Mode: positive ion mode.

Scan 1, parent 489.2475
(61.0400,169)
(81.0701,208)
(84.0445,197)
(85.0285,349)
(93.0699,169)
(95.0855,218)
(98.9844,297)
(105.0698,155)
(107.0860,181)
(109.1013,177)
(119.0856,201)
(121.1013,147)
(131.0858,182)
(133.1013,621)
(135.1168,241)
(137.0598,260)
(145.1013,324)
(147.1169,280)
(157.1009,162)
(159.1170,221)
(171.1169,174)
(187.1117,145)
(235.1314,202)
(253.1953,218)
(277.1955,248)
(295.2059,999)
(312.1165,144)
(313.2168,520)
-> The ion is C27H37O8+. Likely class: Steroids and steroid derivatives. (p = 0.99). tR 217 s.
Structure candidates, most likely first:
  CC12CC(=O)C3C(CCC4CC(O)CCC43C)C1CCC2C(=O)COC1OC(C(=O)O)C(O)C(O)C1O as [M+H-2H2O]+: 13%
  C#CC1(OC2OC(C(=O)O)C(O)C(O)C2O)CCC2C3CCC4=CC(=O)CCC4C3CCC21CC as [M+H]+: 3%
  CC12CC(=O)C3C(CCC4CC(OC5OC(C(=O)O)C(O)C(O)C5O)CCC43C)C1CCC2C(=O)CO as [M+H-2H2O]+: 3%
  other: 81%
Peak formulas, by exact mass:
  313.2168: C21H29O2+
  295.2059: C21H27O+
  277.1955: C21H25+
  253.1953: C19H25+
  187.1117: C13H15O+
  171.1169: C13H15+
  159.1170: C12H15+
  157.1009: C12H13+
  147.1169: C11H15+
  145.1013: C11H13+
  137.0598: C8H9O2+
  135.1168: C10H15+
  133.1013: C10H13+
  131.0858: C10H11+
  121.1013: C9H13+
  119.0856: C9H11+
  109.1013: C8H13+
  107.0860: C8H11+
  105.0698: C8H9+
  95.0855: C7H11+
  93.0699: C7H9+
  85.0285: C4H5O2+
  81.0701: C6H9+

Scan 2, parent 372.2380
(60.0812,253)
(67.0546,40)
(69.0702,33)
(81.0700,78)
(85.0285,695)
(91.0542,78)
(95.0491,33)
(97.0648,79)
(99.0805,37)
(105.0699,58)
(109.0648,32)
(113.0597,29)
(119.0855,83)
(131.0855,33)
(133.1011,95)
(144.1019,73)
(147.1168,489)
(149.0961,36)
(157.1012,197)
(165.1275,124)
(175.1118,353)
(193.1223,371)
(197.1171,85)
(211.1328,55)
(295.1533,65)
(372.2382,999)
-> Fragments are those of a acylcarnitine. Mass fits CAR 12:2;O2, C19H33NO6, as [M+H]+. tR 216 s.
Peak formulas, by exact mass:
  372.2382: precursor
  295.1533: C16H23O5+ (C3H11NO lost)
  211.1328: C12H19O3+
  197.1171: C11H17O3+
  193.1223: C12H17O2+
  175.1118: C12H15O+
  165.1275: C11H17O+
  157.1012: C12H13+
  149.0961: C10H13O+
  147.1168: C11H15+
  144.1019: C7H14NO2+
  133.1011: C10H13+
  131.0855: C10H11+
  119.0855: C9H11+
  113.0597: C6H9O2+
  109.0648: C7H9O+
  105.0699: C8H9+
  99.0805: C6H11O+
  97.0648: C6H9O+
  95.0491: C6H7O+
  91.0542: C7H7+
  85.0285: C4H5O2+
  81.0700: C6H9+
  69.0702: C5H9+
  67.0546: C5H7+
  60.0812: C3H10N+

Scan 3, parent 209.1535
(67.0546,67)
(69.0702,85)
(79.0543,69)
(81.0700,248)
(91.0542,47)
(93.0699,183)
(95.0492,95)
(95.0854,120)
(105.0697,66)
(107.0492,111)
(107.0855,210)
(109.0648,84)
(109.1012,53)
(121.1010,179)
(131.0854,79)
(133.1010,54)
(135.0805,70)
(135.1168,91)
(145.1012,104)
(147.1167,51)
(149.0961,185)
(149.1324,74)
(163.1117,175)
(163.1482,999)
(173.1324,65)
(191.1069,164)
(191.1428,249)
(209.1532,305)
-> The ion is C13H21O2+. (p = 1.00). tR 212 s.
Peak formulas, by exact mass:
  209.1532: precursor
  191.1428: C13H19O+ (H2O lost)
  173.1324: C13H17+ (2 H2O lost)
  163.1482: C12H19+ (CH2O2 lost)
  163.1117: C11H15O+ (C2H6O lost)
  149.1324: C11H17+ (C2H4O2 lost)
  149.0961: C10H13O+ (C3H8O lost)
  147.1167: C11H15+ (C2H6O2 lost)
  145.1012: C11H13+ (C2H8O2 lost)
  135.1168: C10H15+ (C3H6O2 lost)
  135.0805: C9H11O+ (C4H10O lost)
  133.1010: C10H13+ (C3H8O2 lost)
  131.0854: C10H11+ (C3H10O2 lost)
  121.1010: C9H13+ (C4H8O2 lost)
  109.1012: C8H13+
  109.0648: C7H9O+
  107.0855: C8H11+
  107.0492: C7H7O+
  105.0697: C8H9+
  95.0854: C7H11+
  95.0492: C6H7O+
  93.0699: C7H9+
  91.0542: C7H7+
  81.0700: C6H9+
  79.0543: C6H7+
  69.0702: C5H9+
  67.0546: C5H7+

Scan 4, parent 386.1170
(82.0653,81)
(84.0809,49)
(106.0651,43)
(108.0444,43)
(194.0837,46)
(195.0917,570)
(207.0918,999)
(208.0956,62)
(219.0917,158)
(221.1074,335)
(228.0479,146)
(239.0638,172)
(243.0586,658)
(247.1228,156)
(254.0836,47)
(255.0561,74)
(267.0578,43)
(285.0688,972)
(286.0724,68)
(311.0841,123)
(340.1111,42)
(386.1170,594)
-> Ion formula probably C19H20N3O4S+. (p = 0.54). tR 214 s.
Structure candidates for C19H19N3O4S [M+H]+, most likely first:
  O=C(O)CN1CCN(C2=Nc3ccccc3S(=O)(=O)c3ccccc32)CC1 (in silico): 6%
  O=C(O)C[N+]1([O-])CCN(C2=Nc3ccccc3[S+]([O-])c3ccccc32)CC1 (in silico): 5%
  other: 89%
Peak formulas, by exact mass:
  386.1170: precursor
  340.1111: C18H18N3O2S+ (CH2O2 lost)
  311.0841: C17H15N2O2S+ (C2H5NO2 lost)
  285.0688: C15H13N2O2S+
  267.0578: C15H11N2OS+
  247.1228: C17H15N2+
  243.0586: C13H11N2OS+
  239.0638: C14H11N2S+
  228.0479: C13H10NOS+
  221.1074: C15H13N2+
  219.0917: C15H11N2+
  207.0918: C14H11N2+
  195.0917: C13H11N2+
  108.0444: C6H6NO+
  106.0651: C7H8N+
  84.0809: C5H10N+
  82.0653: C5H8N+

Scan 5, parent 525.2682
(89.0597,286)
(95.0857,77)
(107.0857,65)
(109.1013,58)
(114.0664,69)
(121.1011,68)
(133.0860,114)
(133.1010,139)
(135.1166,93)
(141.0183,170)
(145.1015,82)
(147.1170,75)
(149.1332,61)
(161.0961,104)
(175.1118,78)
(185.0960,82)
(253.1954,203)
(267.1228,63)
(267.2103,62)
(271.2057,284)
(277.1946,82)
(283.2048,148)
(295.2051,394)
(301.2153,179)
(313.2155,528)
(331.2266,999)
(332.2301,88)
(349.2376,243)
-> Likely formula C27H40O10 ([M+H]+, ion C27H41O10+). Likely class: Steroids and steroid derivatives. (p = 0.91). tR 216 s.
Structure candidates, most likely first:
  CC12CC(=O)C3C(CCC4CC(OC5OC(C(=O)O)C(O)C(O)C5O)CCC43C)C1CCC2C(=O)CO as [M+H]+: 17%
  Cortolone-3-glucuronide, CC12CC(OC3OC(C(=O)O)C(O)C(O)C3O)CCC1CCC1C2C(=O)CC2(C)C1CCC2(O)C(O)CO as [M+H-H2O]+: 11%
  CC12CC(=O)C3C(CCC4CC(O)CCC43C)C1CCC2C(=O)COC1OC(C(=O)O)C(O)C(O)C1O as [M+H]+: 10%
  other: 62%
Peak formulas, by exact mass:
  349.2376: C21H33O4+
  331.2266: C21H31O3+
  313.2155: C21H29O2+
  301.2153: C20H29O2+
  295.2051: C21H27O+
  283.2048: C20H27O+
  277.1946: C21H25+
  271.2057: C19H27O+
  267.2103: C20H27+
  267.1228: C14H19O5+
  253.1954: C19H25+
  185.0960: C13H13O+
  175.1118: C12H15O+
  161.0961: C11H13O+
  149.1332: C11H17+
  147.1170: C11H15+
  145.1015: C11H13+
  141.0183: C6H5O4+
  135.1166: C10H15+
  133.1010: C10H13+
  133.0860: C6H13O3+
  121.1011: C9H13+
  109.1013: C8H13+
  107.0857: C8H11+
  95.0857: C7H11+
  89.0597: C4H9O2+

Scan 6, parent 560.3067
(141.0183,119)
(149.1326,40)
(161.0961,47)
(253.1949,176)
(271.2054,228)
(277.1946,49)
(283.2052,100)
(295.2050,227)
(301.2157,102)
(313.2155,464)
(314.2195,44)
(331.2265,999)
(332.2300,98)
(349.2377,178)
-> Likely formula C27H42O11 ([M+NH4]+, ion C27H46NO11+). Likely class: Steroids and steroid derivatives. (p = 0.92). tR 216 s.
Structure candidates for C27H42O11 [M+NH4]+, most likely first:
  CC12CCC(OC3OC(C(=O)O)C(O)C(O)C3O)CC1CCC1C2C(O)CC2(C)C1CCC2(O)C(=O)CO: 12%
  Cortolone-3-glucuronide, CC12CC(OC3OC(C(=O)O)C(O)C(O)C3O)CCC1CCC1C2C(=O)CC2(C)C1CCC2(O)C(O)CO: 9%
  other: 79%
Peak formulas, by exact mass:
  349.2377: C21H33O4+
  331.2265: C21H31O3+
  301.2157: C20H29O2+
  295.2050: C21H27O+
  283.2052: C20H27O+
  277.1946: C21H25+
  271.2054: C19H27O+
  253.1949: C19H25+
  161.0961: C11H13O+
  149.1326: C11H17+
  141.0183: C6H5O4+

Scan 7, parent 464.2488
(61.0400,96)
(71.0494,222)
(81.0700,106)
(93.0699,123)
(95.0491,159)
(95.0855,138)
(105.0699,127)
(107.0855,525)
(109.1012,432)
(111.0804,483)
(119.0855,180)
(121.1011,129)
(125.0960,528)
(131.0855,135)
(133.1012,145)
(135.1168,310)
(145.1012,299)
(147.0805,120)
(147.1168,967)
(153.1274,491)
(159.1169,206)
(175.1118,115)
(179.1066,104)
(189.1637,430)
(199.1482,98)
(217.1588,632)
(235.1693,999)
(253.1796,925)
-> Likely formula C21H34O10 ([M+NH4]+, ion C21H38NO10+). (p = 0.97). tR 213 s.
Peak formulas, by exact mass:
  253.1796: C15H25O3+
  235.1693: C15H23O2+
  217.1588: C15H21O+
  199.1482: C15H19+
  189.1637: C14H21+
  179.1066: C11H15O2+
  175.1118: C12H15O+
  159.1169: C12H15+
  153.1274: C10H17O+
  147.1168: C11H15+
  147.0805: C10H11O+
  145.1012: C11H13+
  135.1168: C10H15+
  133.1012: C10H13+
  131.0855: C10H11+
  125.0960: C8H13O+
  121.1011: C9H13+
  119.0855: C9H11+
  111.0804: C7H11O+
  109.1012: C8H13+
  107.0855: C8H11+
  105.0699: C8H9+
  95.0855: C7H11+
  95.0491: C6H7O+
  93.0699: C7H9+
  81.0700: C6H9+
  71.0494: C4H7O+

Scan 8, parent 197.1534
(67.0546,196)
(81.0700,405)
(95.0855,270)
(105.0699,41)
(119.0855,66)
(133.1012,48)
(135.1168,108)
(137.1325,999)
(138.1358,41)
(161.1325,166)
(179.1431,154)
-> The ion is C12H21O2+. (p = 1.00). tR 219 s.
Peak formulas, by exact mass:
  179.1431: C12H19O+ (H2O lost)
  161.1325: C12H17+ (2 H2O lost)
  137.1325: C10H17+ (C2H4O2 lost)
  135.1168: C10H15+ (C2H6O2 lost)
  133.1012: C10H13+ (C2H8O2 lost)
  119.0855: C9H11+ (C3H10O2 lost)
  105.0699: C8H9+ (C4H12O2 lost)
  95.0855: C7H11+
  81.0700: C6H9+
  67.0546: C5H7+

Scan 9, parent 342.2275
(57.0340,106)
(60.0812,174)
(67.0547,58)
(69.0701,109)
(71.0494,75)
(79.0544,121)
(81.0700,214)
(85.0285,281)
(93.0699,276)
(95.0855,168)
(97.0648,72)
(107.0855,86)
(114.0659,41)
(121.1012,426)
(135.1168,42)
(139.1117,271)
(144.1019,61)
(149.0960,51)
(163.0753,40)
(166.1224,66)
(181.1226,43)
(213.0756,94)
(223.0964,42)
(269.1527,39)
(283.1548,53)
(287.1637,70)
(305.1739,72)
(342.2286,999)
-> Level 3: CAR 11:2;O | C18H31NO5 | [M+H]+. tR 219 s.
Peak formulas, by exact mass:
  342.2286: precursor
  283.1548: C15H23O5+ (C3H9N lost)
  213.0756: C10H13O5+
  181.1226: C11H17O2+
  166.1224: C10H16NO+
  163.0753: C10H11O2+
  149.0960: C10H13O+
  144.1019: C7H14NO2+
  139.1117: C9H15O+
  135.1168: C10H15+
  121.1012: C9H13+
  107.0855: C8H11+
  97.0648: C6H9O+
  95.0855: C7H11+
  93.0699: C7H9+
  85.0285: C4H5O2+
  81.0700: C6H9+
  79.0544: C6H7+
  71.0494: C4H7O+
  69.0701: C5H9+
  67.0547: C5H7+
  60.0812: C3H10N+
  57.0340: C3H5O+

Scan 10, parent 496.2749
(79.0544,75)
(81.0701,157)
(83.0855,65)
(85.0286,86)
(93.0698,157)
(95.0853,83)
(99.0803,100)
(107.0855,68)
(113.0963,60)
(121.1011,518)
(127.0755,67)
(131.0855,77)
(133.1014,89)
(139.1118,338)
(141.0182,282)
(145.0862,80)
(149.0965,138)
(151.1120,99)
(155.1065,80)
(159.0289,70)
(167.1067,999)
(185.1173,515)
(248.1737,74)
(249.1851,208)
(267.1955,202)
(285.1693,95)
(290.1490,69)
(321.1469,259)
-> Likely formula C22H38O11 ([M+NH4]+, ion C22H42NO11+). (p = 0.97). tR 220 s.
Peak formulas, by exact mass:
  285.1693: C15H25O5+
  267.1955: C16H27O3+
  249.1851: C16H25O2+
  185.1173: C10H17O3+
  167.1067: C10H15O2+
  159.0289: C6H7O5+
  155.1065: C9H15O2+
  151.1120: C10H15O+
  149.0965: C10H13O+
  145.0862: C7H13O3+
  141.0182: C6H5O4+
  139.1118: C9H15O+
  133.1014: C10H13+
  131.0855: C10H11+
  127.0755: C7H11O2+
  121.1011: C9H13+
  113.0963: C7H13O+
  107.0855: C8H11+
  99.0803: C6H11O+
  95.0853: C7H11+
  93.0698: C7H9+
  85.0286: C4H5O2+
  83.0855: C6H11+
  81.0701: C6H9+
  79.0544: C6H7+

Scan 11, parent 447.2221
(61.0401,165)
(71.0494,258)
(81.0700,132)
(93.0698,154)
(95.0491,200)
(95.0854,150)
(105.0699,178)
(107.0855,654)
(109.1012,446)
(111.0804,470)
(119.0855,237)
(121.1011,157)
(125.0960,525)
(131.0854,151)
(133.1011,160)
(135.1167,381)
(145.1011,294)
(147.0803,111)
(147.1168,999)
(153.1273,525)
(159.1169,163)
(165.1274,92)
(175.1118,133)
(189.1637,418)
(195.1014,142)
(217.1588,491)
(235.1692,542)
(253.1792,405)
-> The ion is C21H35O10+. (p = 0.98). tR 212 s.
Peak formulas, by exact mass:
  253.1792: C15H25O3+
  235.1692: C15H23O2+
  217.1588: C15H21O+
  195.1014: C11H15O3+
  189.1637: C14H21+
  175.1118: C12H15O+
  165.1274: C11H17O+
  159.1169: C12H15+
  153.1273: C10H17O+
  147.1168: C11H15+
  147.0803: C10H11O+
  145.1011: C11H13+
  135.1167: C10H15+
  133.1011: C10H13+
  131.0854: C10H11+
  125.0960: C8H13O+
  121.1011: C9H13+
  119.0855: C9H11+
  111.0804: C7H11O+
  109.1012: C8H13+
  107.0855: C8H11+
  105.0699: C8H9+
  95.0854: C7H11+
  95.0491: C6H7O+
  93.0698: C7H9+
  81.0700: C6H9+
  71.0494: C4H7O+

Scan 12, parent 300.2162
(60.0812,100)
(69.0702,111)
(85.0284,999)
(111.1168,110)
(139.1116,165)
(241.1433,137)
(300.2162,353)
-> [M+H]+ of CAR 9:1, C16H29NO4 (rule-based lipid annotation). tR 220 s.
Peak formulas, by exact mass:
  300.2162: precursor
  241.1433: C13H21O4+ (C3H9N lost)
  139.1116: C9H15O+
  111.1168: C8H15+
  85.0284: C4H5O2+
  69.0702: C5H9+
  60.0812: C3H10N+

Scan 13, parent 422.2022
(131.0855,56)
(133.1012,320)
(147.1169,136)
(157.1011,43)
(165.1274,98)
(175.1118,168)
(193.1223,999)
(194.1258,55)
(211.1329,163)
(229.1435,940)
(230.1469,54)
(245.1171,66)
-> Likely formula C18H28O10 ([M+NH4]+, ion C18H32NO10+). (p = 0.98). tR 220 s.
Peak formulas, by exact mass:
  245.1171: C15H17O3+
  229.1435: C12H21O4+
  211.1329: C12H19O3+
  193.1223: C12H17O2+
  175.1118: C12H15O+
  165.1274: C11H17O+
  157.1011: C12H13+
  147.1169: C11H15+
  133.1012: C10H13+
  131.0855: C10H11+

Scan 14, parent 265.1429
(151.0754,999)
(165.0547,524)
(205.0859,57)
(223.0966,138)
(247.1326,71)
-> Tentative: Gamma-CEHC (C15H20O4, [M+H]+), Cc1c(O)cc2c(c1C)OC(C)(CCC(=O)O)CC2, or a close isomer. (Organoheterocyclic compounds > Benzopyrans). tR 218 s.
Peak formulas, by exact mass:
  247.1326: C15H19O3+ (H2O lost)
  151.0754: C9H11O2+

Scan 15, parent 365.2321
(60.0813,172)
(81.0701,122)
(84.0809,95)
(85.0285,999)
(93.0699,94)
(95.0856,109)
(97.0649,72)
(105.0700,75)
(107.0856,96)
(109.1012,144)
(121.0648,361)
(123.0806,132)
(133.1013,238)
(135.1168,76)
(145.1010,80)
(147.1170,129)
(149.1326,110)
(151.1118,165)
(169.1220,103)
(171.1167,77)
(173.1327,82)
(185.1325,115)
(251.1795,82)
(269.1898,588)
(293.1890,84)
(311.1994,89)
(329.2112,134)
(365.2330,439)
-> Ion formula probably C21H33O5+. (p = 0.86). tR 218 s.
Peak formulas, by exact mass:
  365.2330: precursor
  329.2112: C21H29O3+ (2 H2O lost)
  311.1994: C21H27O2+ (3 H2O lost)
  293.1890: C21H25O+ (H8O4 lost)
  269.1898: C19H25O+ (C2H8O4 lost)
  251.1795: C19H23+
  185.1325: C14H17+
  173.1327: C13H17+
  171.1167: C13H15+
  169.1220: C10H17O2+
  151.1118: C10H15O+
  149.1326: C11H17+
  147.1170: C11H15+
  145.1010: C11H13+
  135.1168: C10H15+
  133.1013: C10H13+
  123.0806: C8H11O+
  121.0648: C8H9O+
  109.1012: C8H13+
  107.0856: C8H11+
  105.0700: C8H9+
  97.0649: C6H9O+
  95.0856: C7H11+
  93.0699: C7H9+
  85.0285: C4H5O2+
  81.0701: C6H9+

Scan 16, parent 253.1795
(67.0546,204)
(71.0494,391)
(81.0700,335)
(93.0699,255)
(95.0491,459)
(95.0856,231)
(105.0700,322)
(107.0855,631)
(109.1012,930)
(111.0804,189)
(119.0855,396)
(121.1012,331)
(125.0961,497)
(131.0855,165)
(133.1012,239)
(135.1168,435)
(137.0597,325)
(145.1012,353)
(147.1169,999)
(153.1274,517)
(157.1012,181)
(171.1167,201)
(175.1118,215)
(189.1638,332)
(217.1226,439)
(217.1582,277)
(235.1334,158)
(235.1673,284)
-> The ion is C15H25O3+. (p = 1.00). tR 213 s.
Peak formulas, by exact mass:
  217.1582: C15H21O+ (2 H2O lost)
  189.1638: C14H21+ (CH2O2 + H2O lost)
  175.1118: C12H15O+ (C3H10O2 lost)
  171.1167: C13H15+ (C2H10O3 lost)
  157.1012: C12H13+ (C3H12O3 lost)
  153.1274: C10H17O+
  147.1169: C11H15+
  137.0597: C8H9O2+
  135.1168: C10H15+
  133.1012: C10H13+
  131.0855: C10H11+
  125.0961: C8H13O+
  121.1012: C9H13+
  119.0855: C9H11+
  111.0804: C7H11O+
  109.1012: C8H13+
  107.0855: C8H11+
  105.0700: C8H9+
  95.0856: C7H11+
  95.0491: C6H7O+
  93.0699: C7H9+
  81.0700: C6H9+
  71.0494: C4H7O+
  67.0546: C5H7+

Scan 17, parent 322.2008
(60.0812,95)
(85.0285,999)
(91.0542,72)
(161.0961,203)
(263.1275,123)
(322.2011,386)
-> The ion is C18H28NO4+. Likely class: Fatty Acyls. (p = 1.00). tR 217 s.
Peak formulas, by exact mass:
  322.2011: precursor
  263.1275: C15H19O4+ (C3H9N lost)
  161.0961: C11H13O+
  91.0542: C7H7+
  85.0285: C4H5O2+
  60.0812: C3H10N+

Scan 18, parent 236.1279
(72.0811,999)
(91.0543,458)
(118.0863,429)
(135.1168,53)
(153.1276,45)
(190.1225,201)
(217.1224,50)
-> Level 3: C13H17NO3 | [M+H]+ | CC(C)C(NC(=O)Cc1ccccc1)C(=O)O or isomer. tR 217 s.
Peak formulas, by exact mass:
  190.1225: C12H16NO+ (CH2O2 lost)
  118.0863: C5H12NO2+
  91.0543: C7H7+
  72.0811: C4H10N+

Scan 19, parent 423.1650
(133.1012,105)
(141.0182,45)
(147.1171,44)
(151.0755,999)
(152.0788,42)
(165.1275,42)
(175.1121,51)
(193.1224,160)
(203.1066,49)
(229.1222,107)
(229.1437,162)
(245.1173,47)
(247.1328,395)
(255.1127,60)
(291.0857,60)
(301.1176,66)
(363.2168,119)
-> The ion is C21H27O9+. (p = 0.98). tR 216 s.
Peak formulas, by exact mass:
  291.0857: C15H15O6+
  247.1328: C15H19O3+
  245.1173: C15H17O3+
  229.1437: C12H21O4+
  229.1222: C15H17O2+
  203.1066: C13H15O2+
  193.1224: C12H17O2+
  175.1121: C12H15O+
  165.1275: C11H17O+
  151.0755: C9H11O2+
  147.1171: C11H15+
  141.0182: C6H5O4+
  133.1012: C10H13+

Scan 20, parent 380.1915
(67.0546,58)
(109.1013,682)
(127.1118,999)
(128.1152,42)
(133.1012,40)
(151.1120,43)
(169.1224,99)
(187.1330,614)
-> Likely formula C16H26O9 ([M+NH4]+, ion C16H30NO9+). (p = 0.98). tR 214 s.
Peak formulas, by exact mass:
  187.1330: C10H19O3+
  169.1224: C10H17O2+
  151.1120: C10H15O+
  133.1012: C10H13+
  127.1118: C8H15O+
  109.1013: C8H13+
  67.0546: C5H7+

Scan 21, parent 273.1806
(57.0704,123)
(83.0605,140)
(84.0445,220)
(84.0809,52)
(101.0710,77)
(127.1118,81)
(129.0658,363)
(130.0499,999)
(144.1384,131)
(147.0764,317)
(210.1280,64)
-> C13H24N2O4, [M+H]+, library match (level 2). SMILES CCCCCCCC(=O)NC(CCC(N)=O)C(=O)O. tR 218 s.
Peak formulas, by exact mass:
  147.0764: C5H11N2O3+ from *NC(CCC(N)=O)C(=O)O
  144.1384: C8H18NO+ from *NC(=O)CCCCCCC
  130.0499: C5H8NO3+ from *C(CCC(N)=O)C(=O)O
  129.0658: C5H9N2O2+
  127.1118: C8H15O+ from *C(=O)CCCCCCC
  101.0710: C4H9N2O+
  84.0445: C4H6NO+
  83.0605: C4H7N2+
  57.0704: C4H9+ from *CCCC

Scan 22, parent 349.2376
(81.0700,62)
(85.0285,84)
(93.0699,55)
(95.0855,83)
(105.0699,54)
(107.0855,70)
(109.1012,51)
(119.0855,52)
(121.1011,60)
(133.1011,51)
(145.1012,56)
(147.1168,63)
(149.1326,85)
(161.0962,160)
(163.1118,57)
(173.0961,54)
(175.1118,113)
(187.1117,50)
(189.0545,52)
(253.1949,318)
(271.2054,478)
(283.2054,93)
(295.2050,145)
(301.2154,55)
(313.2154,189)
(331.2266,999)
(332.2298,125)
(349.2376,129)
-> The ion is C21H33O4+. Likely class: Steroids and steroid derivatives. Possibly formed in the source. (p = 1.00). tR 214 s.
Peak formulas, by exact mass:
  349.2376: precursor
  331.2266: C21H31O3+ (H2O lost)
  313.2154: C21H29O2+ (2 H2O lost)
  301.2154: C20H29O2+ (CH4O2 lost)
  295.2050: C21H27O+ (3 H2O lost)
  283.2054: C20H27O+ (CH6O3 lost)
  271.2054: C19H27O+ (C2H6O3 lost)
  253.1949: C19H25+ (C2H8O4 lost)
  189.0545: C11H9O3+
  187.1117: C13H15O+
  175.1118: C12H15O+
  173.0961: C12H13O+
  163.1118: C11H15O+
  161.0962: C11H13O+
  149.1326: C11H17+
  147.1168: C11H15+
  145.1012: C11H13+
  133.1011: C10H13+
  121.1011: C9H13+
  119.0855: C9H11+
  109.1012: C8H13+
  107.0855: C8H11+
  105.0699: C8H9+
  95.0855: C7H11+
  93.0699: C7H9+
  85.0285: C4H5O2+
  81.0700: C6H9+

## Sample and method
Species: Homo sapiens
Acquired on: Q Exactive
Method: C18 RP-UHPLC, positive mode, Q Exactive
Material: urine
Study: IIN - Seed Urine Data
